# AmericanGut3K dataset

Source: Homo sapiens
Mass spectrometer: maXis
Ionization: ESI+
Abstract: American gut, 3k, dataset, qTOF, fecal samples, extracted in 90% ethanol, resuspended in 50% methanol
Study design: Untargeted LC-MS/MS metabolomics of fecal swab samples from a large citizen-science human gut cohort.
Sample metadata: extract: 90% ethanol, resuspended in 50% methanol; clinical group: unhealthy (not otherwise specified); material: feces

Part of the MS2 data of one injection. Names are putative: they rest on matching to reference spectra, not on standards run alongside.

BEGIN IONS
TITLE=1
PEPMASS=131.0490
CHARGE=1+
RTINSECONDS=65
84.9578 38
85.9622 5
86.0943 20
88.0729 6
88.9487 9
103.0522 100 C8H7+ (loss of CO)
104.0561 14
105.0417 8
106.9906 5
113.0558 10
131.0475 20 C9H7O+ (precursor)
END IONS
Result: The ion is C9H7O+.
Structure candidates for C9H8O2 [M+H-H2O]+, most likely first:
Cinnamic acid, O=C(O)C=Cc1ccccc1 (0.30)
not listed (0.70)

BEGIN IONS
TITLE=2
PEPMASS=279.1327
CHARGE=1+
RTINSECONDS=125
84.0826 3
86.0973 2 C5H12N+
91.0548 6 C7H7+
92.0562 2
114.0585 4
116.0687 100 C5H10NO2+
117.0699 6
119.0488 6 C8H7O+
120.0762 5
122.0675 4
123.0777 7
128.8924 3
129.1068 2
131.0152 2
132.0650 16 C5H10NO3+
136.0744 83 C8H10NO+
136.8403 2
137.0795 6
139.0878 3
141.1715 3
147.0441 4 C9H7O2+
160.0442 3
166.0484 3
167.0766 3
172.0740 6
175.0875 4
207.0890 2
208.9844 3
233.0800 3
247.0963 4
255.1203 3
260.0815 2
260.9402 3
262.1070 3 C14H16NO4+ (loss of NH3)
263.0983 4
279.1325 64 C14H19N2O4+ (precursor)
END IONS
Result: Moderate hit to tyrosyl-proline, NC(Cc1ccc(O)cc1)C(=O)N1CCCC1C(=O)O; C14H18N2O4 as [M+H]+. The formula is firmer than the structure.

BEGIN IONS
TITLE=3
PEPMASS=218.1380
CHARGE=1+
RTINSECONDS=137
83.0476 7 C5H7O+
86.0941 5 C5H12N+
103.0483 6
111.0924 6
116.0686 6 C5H10NO2+
124.0027 5
138.1248 8
143.9775 5
144.0994 8 C7H14NO2+ (loss of C3H6O2)
145.0997 7
154.1202 54 C9H16NO+ (loss of CH2O2 + H2O)
155.1271 13
157.1321 6
158.1158 5 C8H16NO2+ (loss of C2H4O2)
162.0896 8
171.1049 8
172.1053 17
172.1307 87 C9H18NO2+ (loss of CH2O2)
173.0234 5
173.1362 18
181.1304 6
182.1135 12
183.0894 4
186.1226 5
186.9985 8
190.0544 6
191.0589 6
196.0203 7
199.0455 5
200.1257 57 C10H18NO3+ (loss of H2O)
218.1369 100 C10H20NO4+ (precursor)
END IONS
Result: The ion is C10H20NO4+. Likely class: Carboxylic acids and derivatives.

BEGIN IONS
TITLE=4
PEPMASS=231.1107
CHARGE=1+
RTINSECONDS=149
86.0922 8
100.0390 8 C4H6NO2+
101.1054 10
114.0642 6
116.0702 6 C5H10NO2+
120.0787 8 C8H10N+
123.0430 7 C7H7O2+
124.0223 7
130.0572 11
131.0650 7
131.0901 6
143.0687 24
144.0782 38 C10H10N+ (loss of C3H5NO2)
146.0927 7
147.0614 13
154.0588 7
155.0595 8 C10H7N2+ (loss of C3H8O2)
156.0827 14
158.0950 100 C11H12N+ (loss of C2H3NO2)
166.0935 7
168.0639 9
168.0805 19 C12H10N+ (loss of CH5NO2)
175.0575 11
183.0740 8
184.0427 7
185.0786 7
185.1616 7
188.0653 19
189.0764 7
200.1553 9
201.0824 8
202.1339 9
214.0843 57 C13H12NO2+ (loss of NH3)
215.0767 8
221.0358 9
231.1111 40 C13H15N2O2+ (precursor)
END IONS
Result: The ion is C13H15N2O2+.
Structure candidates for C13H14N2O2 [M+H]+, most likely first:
Tetrahydroharman-3-carboxylic acid, CC1NC(C(=O)O)Cc2c1[nH]c1ccccc21 (0.22)
not listed (0.78)

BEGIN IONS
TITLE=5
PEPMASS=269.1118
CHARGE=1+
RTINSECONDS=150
84.0801 7 C5H10N+
86.0837 8
88.0701 8
113.9676 11
116.0645 6
121.1000 6 C9H13+
130.0820 19
131.0874 7
134.0946 77 C9H12N+
135.1009 25
136.0774 9
160.0781 15
161.1062 60 C10H13N2+
169.0787 12
175.0837 7 C10H11N2O+ (loss of C2H6O4)
178.0848 100 C10H12NO2+ (loss of C2H5NO3)
179.0905 20
179.1208 6
183.1205 8
191.0720 7
197.1278 28 C10H17N2O2+ (loss of C2O3)
198.1026 7
205.0959 80 C11H13N2O2+ (loss of CH2O2 + H2O)
212.0954 7
221.1237 7
223.1043 23 C11H15N2O3+ (loss of CH2O2)
224.1122 13
225.0981 9
225.1219 26 C11H17N2O3+ (loss of CO2)
226.1156 10
228.0314 12
233.0876 7
242.9046 8
245.1229 8
262.1693 7
269.1111 52 C12H17N2O5+ (precursor)
END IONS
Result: Likely formula C12H16N2O5 ([M+H]+, ion C12H17N2O5+). Likely class: Carboxylic acids and derivatives.
Structure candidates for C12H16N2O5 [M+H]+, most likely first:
NC(CCCCn1c(C=O)ccc1C(=O)O)C(=O)O (in silico) (0.18)
not listed (0.82)

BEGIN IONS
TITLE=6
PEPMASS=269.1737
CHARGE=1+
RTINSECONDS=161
81.0706 5 C6H9+
91.0522 4 C7H7+
93.0680 4 C7H9+
95.0837 5 C7H11+
99.0451 3 C5H7O2+
115.0733 3 C6H11O2+
119.0817 3
123.0815 3 C8H11O+
123.1172 5 C9H15+
133.0980 7
135.0787 8 C9H11O+
135.1189 6
135.1470 3
136.0846 3
147.1172 5 C11H15+
149.1248 5
151.1117 3 C10H15O+
152.1142 3
159.1139 3
161.0930 4
173.1299 8 C13H17+ (loss of C2H8O4)
175.1118 7 C12H15O+ (loss of C3H10O3)
179.1082 7
189.1242 2 C13H17O+ (loss of C2H8O3)
191.1452 6
193.1199 10 C12H17O2+ (loss of C3H8O2)
194.1277 4
205.1545 4
215.1424 9 C15H19O+ (loss of 3 H2O)
221.1536 4 C14H21O2+ (loss of CH4O2)
223.1682 3 C14H23O2+ (loss of CH2O2)
233.1534 16 C15H21O2+ (loss of 2 H2O)
234.1546 7
251.1635 16 C15H23O3+ (loss of H2O)
252.1619 4
269.1736 100 C15H25O4+ (precursor)
END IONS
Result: The ion is C15H25O4+.

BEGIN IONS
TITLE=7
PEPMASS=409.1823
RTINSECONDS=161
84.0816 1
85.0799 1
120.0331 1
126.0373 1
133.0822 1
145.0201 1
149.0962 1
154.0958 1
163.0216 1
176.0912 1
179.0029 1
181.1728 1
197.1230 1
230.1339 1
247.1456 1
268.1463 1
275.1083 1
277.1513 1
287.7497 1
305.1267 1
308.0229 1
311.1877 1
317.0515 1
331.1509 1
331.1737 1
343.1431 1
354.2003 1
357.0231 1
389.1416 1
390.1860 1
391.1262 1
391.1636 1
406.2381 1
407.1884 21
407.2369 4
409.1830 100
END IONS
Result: Unassigned.

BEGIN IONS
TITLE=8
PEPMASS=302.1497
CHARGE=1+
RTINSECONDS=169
75.0431 7 C3H7O2+
86.0974 20 C5H12N+
113.0343 7 C4H5N2O2+
115.0615 8
116.0732 15
117.0555 6 C5H9O3+
118.0620 6
130.0880 8
132.0810 41 C9H10N+
132.1014 13 C6H14NO2+
142.1197 9
143.1172 31 C7H15N2O+
144.0808 9 C10H10N+
144.1195 10
147.1188 6
148.0666 6
155.1157 7 C8H15N2O+
158.0867 7
159.0899 100 C10H11N2+
170.0584 17 C11H8NO+
171.0220 7
171.0752 9 C7H11N2O3+
171.1111 11 C8H15N2O2+
182.0808 6 C9H12NO3+
185.0464 6
185.1074 7 C12H13N2+
192.9906 7
197.0958 11 C14H13O+
205.1120 11
243.0684 6
255.1112 9 C15H15N2O2+ (loss of CH5NO)
256.1308 6
285.1231 60 C16H17N2O3+ (loss of NH3)
286.1220 11
300.1666 18
302.1476 58 C16H20N3O3+ (precursor)
END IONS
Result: trp-pro, NC(Cc1c[nH]c2ccccc12)C(=O)N1CCCC1C(=O)O or a close isomer (C16H19N3O3, [M+H]+).
Structure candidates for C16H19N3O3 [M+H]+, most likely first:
trp-pro, NC(Cc1c[nH]c2ccccc12)C(=O)N1CCCC1C(=O)O (0.94)
not listed (0.06)

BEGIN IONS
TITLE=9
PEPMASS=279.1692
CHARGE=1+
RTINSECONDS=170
77.0366 5 C6H5+
84.0467 7
86.0685 5
86.0945 100 C5H12N+
87.0992 6
100.1048 5
103.0602 9
120.0789 60 C8H10N+
121.0830 15
123.0424 5 C7H7O2+
129.1065 5
134.0625 5
135.1154 6 C10H15+
136.1046 7
147.0859 8
160.0574 5
166.0870 8 C9H12NO2+
176.1416 5 C12H18N+
179.0936 7
189.0465 8
191.9555 7
201.0636 11
201.1162 5
219.0998 5 C13H15O3+ (loss of C2H8N2)
221.0229 6
227.1214 9
229.1268 6
231.1109 6 C13H15N2O2+ (loss of C2H8O)
232.1128 11
233.1270 12 C13H17N2O2+ (loss of C2H6O)
236.9323 5
239.0631 6
245.1320 12
259.0785 5
273.0576 6
279.1700 40 C15H23N2O3+ (precursor)
END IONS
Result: Likely formula C15H22N2O3 ([M+H]+, ion C15H23N2O3+). Likely class: Carboxylic acids and derivatives.
Structure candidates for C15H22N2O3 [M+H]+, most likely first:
H-Leu-Phe-OH, CC(C)CC(N)C(=O)NC(Cc1ccccc1)C(=O)O (0.15)
not listed (0.85)

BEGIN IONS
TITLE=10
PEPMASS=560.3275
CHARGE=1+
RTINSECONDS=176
87.0436 5 C4H7O2+
89.0589 10 C4H9O2+
133.0846 13 C6H13O3+
155.0685 5 C8H11O3+
173.0841 3
177.1172 3
305.1631 4
455.2512 3
500.2741 2
543.1960 3
543.3010 100 C24H47O13+ (loss of NH3)
544.3049 22
545.3068 7
560.3265 61 C24H50NO13+ (precursor)
END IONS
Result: Likely formula C24H46O13 ([M+NH4]+, ion C24H50NO13+).

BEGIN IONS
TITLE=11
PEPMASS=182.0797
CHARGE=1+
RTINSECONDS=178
93.0702 5 C7H9+ (loss of C2H3NO3)
97.9689 4
113.9629 4
123.0786 10 C8H11O+ (loss of CHNO2)
136.0731 61 C8H10NO+ (loss of CH2O2)
137.0767 5
142.9462 5
159.9695 5
163.9888 6
164.0695 100 C9H10NO2+ (loss of H2O)
165.0700 4
182.0781 9 C9H12NO3+ (precursor)
END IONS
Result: The ion is C9H12NO3+.

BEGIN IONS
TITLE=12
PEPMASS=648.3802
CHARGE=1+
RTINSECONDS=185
87.0434 5 C4H7O2+
89.0592 13 C4H9O2+
99.0437 7 C5H7O2+
111.0424 2
131.0684 2
133.0849 14 C6H13O3+
134.0885 1
155.0697 3 C8H11O3+
173.0813 2 C8H13O4+
177.1097 7 C8H17O4+
195.1270 1
199.0906 3
203.1038 1
219.1227 1
243.1213 2
261.1346 4
287.1480 2
305.1617 2
349.1858 1
393.2107 1
587.3235 2
587.3520 1
631.2900 1
631.3547 55 C28H55O15+ (loss of NH3)
632.3577 23
633.3569 3
634.3574 2
635.3582 1
646.4066 1
648.3798 100 C28H58NO15+ (precursor)
END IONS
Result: Likely formula C28H54O15 ([M+NH4]+, ion C28H58NO15+).
Structure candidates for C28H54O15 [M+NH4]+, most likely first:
OCCOCCOCCOCCOCCOCCOC1COC2C(OCCOCCOCCOCCOCCO)COC12 (in silico) (0.08)
O=C(O)CCCCC(=O)OCCOCCOCCOCCOCCOCCOCCOCCOCCOCCOCCO (0.05)
not listed (0.87)

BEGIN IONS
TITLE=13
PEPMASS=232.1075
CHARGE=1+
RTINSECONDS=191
79.0548 3
80.0514 4
84.0900 3
121.0750 8 C7H9N2+
128.0468 3
132.0710 2
143.0700 2
144.0741 2
145.0717 5
146.0547 3
146.0835 11
159.0907 14 C10H11N2+ (loss of C2H3NO2)
160.0875 3
167.0787 3
170.0760 3
171.0776 7
181.9169 2
185.0918 3
188.0709 2
188.1178 37 C11H14N3+ (loss of CO2)
189.1161 6
199.0719 2
211.1480 2
214.0961 100 C12H12N3O+ (loss of H2O)
215.0987 16
216.1001 9
221.0557 2
221.9596 3
232.1057 76 C12H14N3O2+ (precursor)
END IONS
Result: Likely formula C12H13N3O2 ([M+H]+, ion C12H14N3O2+).

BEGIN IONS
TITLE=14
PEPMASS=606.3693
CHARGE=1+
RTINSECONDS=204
87.0429 44 C4H7O2+
88.0474 3
89.0581 16 C4H9O2+
131.0715 3
133.0852 13 C6H13O3+
134.0880 4
177.1119 6 C8H17O4+
219.1201 7 C10H19O5+
221.1367 3 C10H21O5+
223.0869 3
233.0731 2
249.0407 2
263.1420 3 C19H19O+
265.1653 3
279.1339 2 C19H19O2+
283.1481 2 C22H19+
309.1899 2 C14H29O7+
372.2279 2
374.1711 2
375.1974 2
395.2329 2
425.2160 2
431.4781 2
471.7846 2
519.9732 2
545.3287 2
589.3431 43 C26H53O14+ (loss of NH3)
590.3425 7
591.3470 4
592.3503 2 C25H54NO14+ (loss of CH2)
600.3336 3
600.8395 5
603.3220 2
604.2135 2
604.2880 2
606.3694 100 C26H56NO14+ (precursor)
END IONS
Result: Likely formula C26H52O14 ([M+NH4]+, ion C26H56NO14+).
Structure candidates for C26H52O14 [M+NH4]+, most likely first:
CC(=O)OCCOCCOCCOCCOCCOCCOCCOCCOCCOCCOCCOCCO (in silico) (0.18)
COC(=O)CCOCCOCCOCCOCCOCCOCCOCCOCCOCCOCCOCCO (0.04)
not listed (0.78)

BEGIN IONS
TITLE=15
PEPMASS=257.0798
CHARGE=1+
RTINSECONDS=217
77.0377 1 C6H5+
95.0491 8 C6H7O+
96.0508 2
99.0786 1
107.0475 10 C7H7O+
108.0510 4
120.0557 1
123.0220 1
123.0434 65 C7H7O2+
124.0504 3
125.0948 1
135.0419 9 C8H7O2+
136.0476 2
136.9470 2
137.0220 5 C7H5O3+
153.0431 1
163.0378 25 C9H7O3+ (loss of C6H6O)
164.0430 2
165.0738 2
166.0296 1
181.0635 4 C13H9O+ (loss of C2H4O3)
182.0681 3
183.0701 3
197.0529 1
199.0733 2 C13H11O2+ (loss of C2H2O2)
201.0906 2
218.9953 2
227.0656 2
228.0750 2
235.9867 2
239.0729 1
239.1493 1
240.0681 2
241.0845 1
255.0615 5
257.0790 100 C15H13O4+ (precursor)
END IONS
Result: Formula C15H12O4, ion [M+H]+. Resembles Dihydrodaidzein (O=C1c2ccc(O)cc2OCC1c1ccc(O)cc1) but not peak for peak; possibly an isomer. Compound class: Phenylpropanoids and polyketides > Isoflavonoids.

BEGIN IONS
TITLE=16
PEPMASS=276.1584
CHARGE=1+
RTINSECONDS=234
86.0966 2 C5H12N+
97.0630 1
112.0735 2 C6H10NO+
117.0647 1
123.0018 1
123.0432 15 C7H7O2+
124.0460 1
128.1064 1 C7H14NO+
138.0913 8 C8H12NO+
139.0938 1
143.0245 1
149.0591 2 C9H9O2+
152.1063 1 C9H14NO+
153.1132 1
154.1205 1 C9H16NO+
155.1260 1
234.1463 1
276.1589 100 C16H22NO3+ (precursor)
END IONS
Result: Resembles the [M+H]+ spectrum of Piperanine (O=C(C=CCCc1ccc2c(c1)OCO2)N1CCCCC1, m/z 288.1594); the precursor differs by -C. That gives C16H21NO3 ([M+H]+). Treat the relationship as a lead only.

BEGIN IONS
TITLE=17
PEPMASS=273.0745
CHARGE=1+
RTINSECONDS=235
92.0312 2
95.0481 4 C6H7O+
107.0499 9 C7H7O+
121.0559 1
123.0428 47 C7H7O2+
124.0434 4
129.0709 1
132.0779 3
133.0657 1
145.0656 2
147.1140 2
151.0374 12 C8H7O3+
152.0385 4
153.0186 9 C7H5O4+
159.0901 2
161.9103 2
166.0202 1
170.0630 1
178.0836 2
178.9864 2
179.0314 18 C9H7O4+ (loss of C6H6O)
180.0306 2
183.1183 1
197.0144 2
201.0921 1
213.1532 2
216.1037 1
223.0759 2
225.0552 2 C14H9O3+ (loss of CH4O2)
227.0662 11
228.0763 2
229.1017 2
244.1355 3
255.0636 15 C15H11O4+ (loss of H2O)
256.0581 2
273.0759 100 C15H13O5+ (precursor)
END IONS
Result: Likely formula C15H12O5 ([M+H]+, ion C15H13O5+). Likely class: Isoflavonoids.
Structure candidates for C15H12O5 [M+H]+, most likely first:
BIDD:ER0071, O=C1c2c(O)cc(O)cc2OCC1c1ccc(O)cc1 (0.52)
6-Hydroxydihydrodaidzein, O=C1c2cc(O)c(O)cc2OCC1c1ccc(O)cc1 (0.18)
8-Hydroxydihydrodaidzein, O=C1c2ccc(O)c(O)c2OCC1c1ccc(O)cc1 (0.05)
7,8-dihydroxy-3-(4-hydroxyphenyl)-3,4-dihydrochromen-2-one, O=C1Oc2c(ccc(O)c2O)CC1c1ccc(O)cc1 (0.04)
not listed (0.21)

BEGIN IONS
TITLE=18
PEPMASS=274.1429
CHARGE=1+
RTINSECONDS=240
86.0955 2 C5H12N+
112.0742 2 C6H10NO+
115.0529 4 C9H7+
123.0432 5 C7H7O2+
133.0636 3 C9H9O+
143.0481 2 C10H7O+
147.0429 4 C9H7O2+
151.0986 2
152.1055 3 C9H14NO+
161.0584 5 C10H9O2+
171.0436 4 C11H7O2+
189.0538 32 C11H9O3+ (loss of C5H11N)
190.0568 4
274.1428 100 C16H20NO3+ (precursor)
END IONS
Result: The ion is C16H20NO3+.
